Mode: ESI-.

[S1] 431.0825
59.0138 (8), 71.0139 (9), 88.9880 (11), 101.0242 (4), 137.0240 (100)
Best ion formula, uncertain: C17H19O13-.
Peaks: m/z 59.0138 C2H3O2- | m/z 71.0139 C3H3O2- | m/z 88.9880 C2HO4- | m/z 101.0242 C4H5O3- | m/z 137.0240 C7H5O3-

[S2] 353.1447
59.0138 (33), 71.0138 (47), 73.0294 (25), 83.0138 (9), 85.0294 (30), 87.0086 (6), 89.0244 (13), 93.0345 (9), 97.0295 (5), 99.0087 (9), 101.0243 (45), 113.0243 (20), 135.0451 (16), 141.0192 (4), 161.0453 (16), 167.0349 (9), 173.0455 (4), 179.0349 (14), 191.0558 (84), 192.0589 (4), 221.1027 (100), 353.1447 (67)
The ion is C14H25O10-. Likely class: Organooxygen compounds.
Peaks: m/z 59.0138 C2H3O2- | m/z 71.0138 C3H3O2- | m/z 73.0294 C3H5O2- | m/z 83.0138 C4H3O2- | m/z 85.0294 C4H5O2- | m/z 87.0086 C3H3O3- | m/z 89.0244 C3H5O3- | m/z 93.0345 C6H5O- | m/z 97.0295 C5H5O2- | m/z 99.0087 C4H3O3- | m/z 101.0243 C4H5O3- | m/z 113.0243 C5H5O3- | m/z 135.0451 C8H7O2- | m/z 141.0192 C6H5O4- | m/z 161.0453 C6H9O5- | m/z 167.0349 C8H7O4- | m/z 173.0455 C7H9O5- | m/z 179.0349 C9H7O4- | m/z 191.0558 C7H11O6- | m/z 221.1027 C9H17O6- | m/z 353.1447 C14H25O10- (precursor)

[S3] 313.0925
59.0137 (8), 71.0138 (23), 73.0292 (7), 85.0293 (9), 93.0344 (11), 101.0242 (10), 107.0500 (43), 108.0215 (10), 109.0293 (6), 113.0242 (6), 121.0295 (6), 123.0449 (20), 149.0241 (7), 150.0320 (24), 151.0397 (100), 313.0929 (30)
C14H17O8-; most likely C14H18O8 as [M-H]-. No structure assigned. Likely class: Organooxygen compounds.
Peaks: m/z 59.0137 C2H3O2- | m/z 71.0138 C3H3O2- | m/z 73.0292 C3H5O2- | m/z 85.0293 C4H5O2- | m/z 93.0344 C6H5O- | m/z 101.0242 C4H5O3- | m/z 107.0500 C7H7O- | m/z 109.0293 C6H5O2- | m/z 113.0242 C5H5O3- | m/z 121.0295 C7H5O2- | m/z 123.0449 C7H7O2- | m/z 149.0241 C8H5O3- | m/z 150.0320 C8H6O3-• | m/z 151.0397 C8H7O3- | m/z 313.0929 C14H17O8- (precursor)

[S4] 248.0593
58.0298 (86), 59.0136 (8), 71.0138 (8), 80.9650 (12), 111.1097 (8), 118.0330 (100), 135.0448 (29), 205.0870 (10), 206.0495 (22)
C9H14NO5S-; most likely C9H15NO5S as [M-H]-. No structure assigned.
Peaks: m/z 58.0298 C2H4NO- | m/z 59.0136 C2H3O2- | m/z 71.0138 C3H3O2- | m/z 80.9650 HO3S- | m/z 118.0330 C4H8NOS- | m/z 135.0448 C8H7O2- | m/z 206.0495 C7H12NO4S- loss of C2H2O

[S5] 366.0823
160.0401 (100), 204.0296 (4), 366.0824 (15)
C16H16NO9-; most likely C16H17NO9 as [M-H]-. No structure assigned.
Peaks: m/z 160.0401 C9H6NO2- | m/z 204.0296 C10H6NO4- | m/z 366.0824 C16H16NO9- (precursor)
Candidates for C16H17NO9 [M-H]-, with the chance of each: Xanthurenate-8-O-glucoside, O=C(O)c1cc(O)c2cccc(OC3OC(CO)C(O)C(O)C3O)c2n1 35% | Zeanoside B, O=C(O)c1cc(=O)[nH]c2c(OC3OC(CO)C(O)C(O)C3O)cccc12 16% | O=C(O)c1cc(OC2OC(CO)C(O)C(O)C2O)nc2c(O)cccc12 (in silico) 3% | not listed 46%

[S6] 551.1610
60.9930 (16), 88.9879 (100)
Best ion formula, uncertain: C22H31O16-.
Peaks: m/z 60.9930 CHO3- | m/z 88.9879 C2HO4-

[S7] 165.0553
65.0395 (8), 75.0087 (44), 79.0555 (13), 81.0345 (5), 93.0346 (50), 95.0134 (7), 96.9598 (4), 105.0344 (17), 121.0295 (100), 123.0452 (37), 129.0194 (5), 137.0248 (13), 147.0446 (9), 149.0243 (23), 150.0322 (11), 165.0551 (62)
The ion is C9H9O3-. May be an in-source fragment.
Peaks: m/z 65.0395 C5H5- | m/z 75.0087 C2H3O3- loss of C7H6 | m/z 79.0555 C6H7- loss of C3H2O3 | m/z 81.0345 C5H5O- loss of C4H4O2 | m/z 93.0346 C6H5O- loss of C3H4O2 | m/z 95.0134 C5H3O2- loss of C4H6O | m/z 105.0344 C7H5O- loss of C2H4O2 | m/z 121.0295 C7H5O2- loss of C2H4O | m/z 123.0452 C7H7O2- loss of C2H2O | m/z 137.0248 C7H5O3- loss of C2H4 | m/z 147.0446 C9H7O2- loss of H2O | m/z 149.0243 C8H5O3- loss of CH4 | m/z 150.0322 C8H6O3-• | m/z 165.0551 C9H9O3- (precursor)

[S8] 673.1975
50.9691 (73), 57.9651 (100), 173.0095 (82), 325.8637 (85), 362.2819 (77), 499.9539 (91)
Unknown.

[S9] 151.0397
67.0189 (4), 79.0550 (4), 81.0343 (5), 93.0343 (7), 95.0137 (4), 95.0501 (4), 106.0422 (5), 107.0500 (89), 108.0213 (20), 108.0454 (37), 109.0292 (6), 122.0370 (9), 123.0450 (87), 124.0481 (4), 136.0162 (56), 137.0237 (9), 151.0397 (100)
The ion is C8H7O3-. May be an in-source fragment.
Peaks: m/z 67.0189 C4H3O- loss of C4H4O2 | m/z 79.0550 C6H7- loss of C2O3 | m/z 81.0343 C5H5O- loss of C3H2O2 | m/z 93.0343 C6H5O- loss of C2H2O2 | m/z 95.0137 C5H3O2- loss of C3H4O | m/z 95.0501 C6H7O- loss of C2O2 | m/z 107.0500 C7H7O- loss of CO2 | m/z 108.0213 C6H4O2-• | m/z 109.0292 C6H5O2- loss of C2H2O | m/z 123.0450 C7H7O2- loss of CO | m/z 136.0162 C7H4O3-• | m/z 137.0237 C7H5O3- loss of CH2 | m/z 151.0397 C8H7O3- (precursor)

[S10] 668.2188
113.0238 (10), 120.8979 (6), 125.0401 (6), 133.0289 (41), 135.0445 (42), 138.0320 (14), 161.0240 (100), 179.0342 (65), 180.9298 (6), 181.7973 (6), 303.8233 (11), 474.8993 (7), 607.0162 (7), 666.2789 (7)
Formula C30H39NO16 ([M-H]-), rings plus double bonds: 12. No structure assigned.
Peaks: m/z 113.0238 C5H5O3- | m/z 133.0289 C8H5O2- | m/z 135.0445 C8H7O2- | m/z 138.0320 C7H6O3-• | m/z 161.0240 C9H5O3- | m/z 179.0342 C9H7O4-

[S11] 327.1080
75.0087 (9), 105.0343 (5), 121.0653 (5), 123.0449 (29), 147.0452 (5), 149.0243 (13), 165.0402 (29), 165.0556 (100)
The ion is C15H19O8-. Likely class: Organooxygen compounds.
Peaks: m/z 75.0087 C2H3O3- | m/z 105.0343 C7H5O- | m/z 121.0653 C8H9O- | m/z 123.0449 C7H7O2- | m/z 147.0452 C9H7O2- | m/z 149.0243 C8H5O3- | m/z 165.0402 C5H9O6- | m/z 165.0556 C9H9O3-

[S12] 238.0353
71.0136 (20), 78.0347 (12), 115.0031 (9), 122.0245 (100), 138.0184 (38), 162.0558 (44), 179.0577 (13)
C10H8NO6-; most likely C10H9NO6 as [M-H]-. No structure assigned.
Peaks: m/z 71.0136 C3H3O2- | m/z 78.0347 C5H4N- | m/z 115.0031 C4H3O4- | m/z 122.0245 C6H4NO2- | m/z 138.0184 C6H4NO3-

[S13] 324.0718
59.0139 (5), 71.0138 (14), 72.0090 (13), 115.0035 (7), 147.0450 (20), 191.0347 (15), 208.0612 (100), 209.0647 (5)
C14H14NO8-; most likely C14H15NO8 as [M-H]-. No structure assigned.
Peaks: m/z 59.0139 C2H3O2- | m/z 71.0138 C3H3O2- | m/z 72.0090 C2H2NO2- | m/z 115.0035 C4H3O4- | m/z 147.0450 C9H7O2- | m/z 191.0347 C10H7O4- | m/z 208.0612 C10H10NO4-

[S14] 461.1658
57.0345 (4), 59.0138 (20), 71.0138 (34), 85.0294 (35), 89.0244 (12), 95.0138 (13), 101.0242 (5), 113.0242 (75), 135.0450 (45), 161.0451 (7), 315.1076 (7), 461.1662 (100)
Neutral formula C20H30O12 ([M-H]-); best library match Verbasoside, SMILES CC1OC(OC2C(O)C(CO)OC(OCCc3ccc(O)c(O)c3)C2O)C(O)C(O)C1O. A positional isomer or stereoisomer could give the same spectrum. Compound class: Organic oxygen compounds / Organooxygen compounds.
Peaks: m/z 57.0345 C3H5O- | m/z 59.0138 C2H3O2- | m/z 71.0138 C3H3O2- | m/z 85.0294 C4H5O2- | m/z 89.0244 C3H5O3- | m/z 95.0138 C5H3O2- | m/z 101.0242 C4H5O3- | m/z 113.0242 C5H5O3- | m/z 135.0450 C8H7O2- | m/z 161.0451 C6H9O5- | m/z 315.1076 C14H19O8- | m/z 461.1662 C20H29O12- (precursor)

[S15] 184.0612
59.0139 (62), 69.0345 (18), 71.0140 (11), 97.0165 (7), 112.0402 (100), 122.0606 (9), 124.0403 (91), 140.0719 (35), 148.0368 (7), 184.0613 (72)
The ion is C8H10NO4-.
Peaks: m/z 59.0139 C2H3O2- | m/z 69.0345 C4H5O- | m/z 71.0140 C3H3O2- | m/z 112.0402 C5H6NO2- loss of C3H4O2 | m/z 122.0606 C7H8NO- loss of CH2O3 | m/z 124.0403 C6H6NO2- loss of C2H4O2 | m/z 140.0719 C7H10NO2- loss of CO2 | m/z 184.0613 C8H10NO4- (precursor)

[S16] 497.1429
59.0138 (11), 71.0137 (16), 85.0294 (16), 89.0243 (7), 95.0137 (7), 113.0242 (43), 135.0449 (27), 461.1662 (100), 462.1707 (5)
Level 2: Verbasoside | C20H30O12 | [M+Cl]- | CC1OC(OC2C(O)C(CO)OC(OCCc3ccc(O)c(O)c3)C2O)C(O)C(O)C1O A positional isomer or stereoisomer could give the same spectrum. (Organooxygen compounds).
Peaks: m/z 59.0138 C2H3O2- | m/z 71.0137 C3H3O2- | m/z 85.0294 C4H5O2- | m/z 89.0243 C3H5O3- | m/z 95.0137 C5H3O2- | m/z 113.0242 C5H5O3- | m/z 135.0449 C8H7O2- | m/z 461.1662 C20H29O12- loss of HCl

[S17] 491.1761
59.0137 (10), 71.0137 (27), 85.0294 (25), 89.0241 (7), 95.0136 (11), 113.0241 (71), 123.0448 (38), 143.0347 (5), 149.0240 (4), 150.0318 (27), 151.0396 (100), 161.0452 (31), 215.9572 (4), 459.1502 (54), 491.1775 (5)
The ion is C21H31O13-.
Peaks: m/z 59.0137 C2H3O2- | m/z 71.0137 C3H3O2- | m/z 85.0294 C4H5O2- | m/z 89.0241 C3H5O3- | m/z 95.0136 C5H3O2- | m/z 113.0241 C5H5O3- | m/z 123.0448 C7H7O2- | m/z 143.0347 C6H7O4- | m/z 149.0240 C8H5O3- | m/z 150.0318 C8H6O3-• | m/z 151.0396 C8H7O3- | m/z 161.0452 C6H9O5- | m/z 459.1502 C20H27O12- loss of CH4O | m/z 491.1775 C21H31O13- (precursor)

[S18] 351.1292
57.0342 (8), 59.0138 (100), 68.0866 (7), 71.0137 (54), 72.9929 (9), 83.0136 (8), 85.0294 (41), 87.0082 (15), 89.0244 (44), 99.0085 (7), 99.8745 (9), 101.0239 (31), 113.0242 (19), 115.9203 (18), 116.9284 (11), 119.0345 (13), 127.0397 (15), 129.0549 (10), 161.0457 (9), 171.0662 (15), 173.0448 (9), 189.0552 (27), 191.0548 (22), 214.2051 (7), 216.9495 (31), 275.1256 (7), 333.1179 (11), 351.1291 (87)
C14H23O10-; most likely C14H24O10 as [M-H]-. No structure assigned.
Peaks: m/z 57.0342 C3H5O- | m/z 59.0138 C2H3O2- | m/z 71.0137 C3H3O2- | m/z 72.9929 C2HO3- | m/z 83.0136 C4H3O2- | m/z 85.0294 C4H5O2- | m/z 87.0082 C3H3O3- | m/z 89.0244 C3H5O3- | m/z 99.0085 C4H3O3- | m/z 101.0239 C4H5O3- | m/z 113.0242 C5H5O3- | m/z 119.0345 C4H7O4- | m/z 127.0397 C6H7O3- | m/z 129.0549 C6H9O3- | m/z 161.0457 C6H9O5- | m/z 171.0662 C8H11O4- | m/z 173.0448 C7H9O5- | m/z 189.0552 C11H9O3- | m/z 191.0548 C7H11O6- | m/z 333.1179 C14H21O9- loss of H2O | m/z 351.1291 C14H23O10- (precursor)

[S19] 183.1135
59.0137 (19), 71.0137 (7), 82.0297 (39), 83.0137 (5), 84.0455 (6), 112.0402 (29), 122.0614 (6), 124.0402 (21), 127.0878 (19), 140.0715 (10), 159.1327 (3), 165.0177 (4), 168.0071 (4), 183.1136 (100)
Best ion formula, uncertain: C9H15N2O2-.
Peaks: m/z 59.0137 C2H3O2- | m/z 71.0137 C3H3O2- | m/z 82.0297 C4H4NO- | m/z 83.0137 C4H3O2- | m/z 84.0455 C4H6NO- loss of C5H9NO | m/z 112.0402 C5H6NO2- loss of C4H9N | m/z 122.0614 C7H8NO- loss of C2H7NO | m/z 124.0402 C6H6NO2- loss of C3H9N | m/z 127.0878 C6H11N2O- loss of C3H4O | m/z 140.0715 C7H10NO2- loss of C2H5N | m/z 183.1136 C9H15N2O2- (precursor)

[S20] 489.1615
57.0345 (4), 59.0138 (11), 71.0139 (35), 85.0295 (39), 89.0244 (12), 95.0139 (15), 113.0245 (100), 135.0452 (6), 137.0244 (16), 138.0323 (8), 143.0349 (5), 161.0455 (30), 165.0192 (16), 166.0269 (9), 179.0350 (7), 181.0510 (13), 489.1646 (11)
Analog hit: Verbasoside | CC1OC(OC2C(O)C(CO)OC(OCCc3ccc(O)c(O)c3)C2O)C(O)C(O)C1O | [M-H]- | delta +27.9949 | +CO. Formula C21H30O13, [M-H]-. The formula is firmer than the structure. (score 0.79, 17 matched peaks).
Peaks: m/z 57.0345 C3H5O- | m/z 59.0138 C2H3O2- | m/z 71.0139 C3H3O2- | m/z 85.0295 C4H5O2- | m/z 89.0244 C3H5O3- | m/z 95.0139 C5H3O2- | m/z 113.0245 C5H5O3- | m/z 135.0452 C8H7O2- | m/z 143.0349 C6H7O4- | m/z 161.0455 C6H9O5- | m/z 181.0510 C9H9O4- | m/z 489.1646 C21H29O13- (precursor)

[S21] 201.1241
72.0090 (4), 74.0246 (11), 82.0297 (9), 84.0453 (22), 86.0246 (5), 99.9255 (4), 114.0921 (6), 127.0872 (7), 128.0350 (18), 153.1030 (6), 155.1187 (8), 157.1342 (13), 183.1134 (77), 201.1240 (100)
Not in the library, but it fragments like Theanine (CCNC(=O)CCC(N)C(=O)O) offset by +28.0313 = +C2H4. That gives C9H18N2O3 ([M-H]-).
Peaks: m/z 72.0090 C2H2NO2- | m/z 74.0246 C2H4NO2- | m/z 82.0297 C4H4NO- | m/z 84.0453 C4H6NO- | m/z 86.0246 C3H4NO2- | m/z 114.0921 C6H12NO- loss of C3H5NO2 | m/z 127.0872 C6H11N2O- loss of C3H6O2 | m/z 128.0350 C5H6NO3- loss of C4H11N | m/z 153.1030 C8H13N2O- loss of CH4O2 | m/z 155.1187 C8H15N2O- loss of CH2O2 | m/z 157.1342 C8H17N2O- loss of CO2 | m/z 183.1134 C9H15N2O2- loss of H2O | m/z 201.1240 C9H17N2O3- (precursor)

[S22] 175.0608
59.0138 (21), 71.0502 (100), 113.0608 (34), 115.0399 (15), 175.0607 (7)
The ion is C7H11O5-.
Peaks: m/z 59.0138 C2H3O2- | m/z 71.0502 C4H7O- | m/z 113.0608 C6H9O2- loss of CH2O3 | m/z 115.0399 C5H7O3- loss of C2H4O2 | m/z 175.0607 C7H11O5- (precursor)
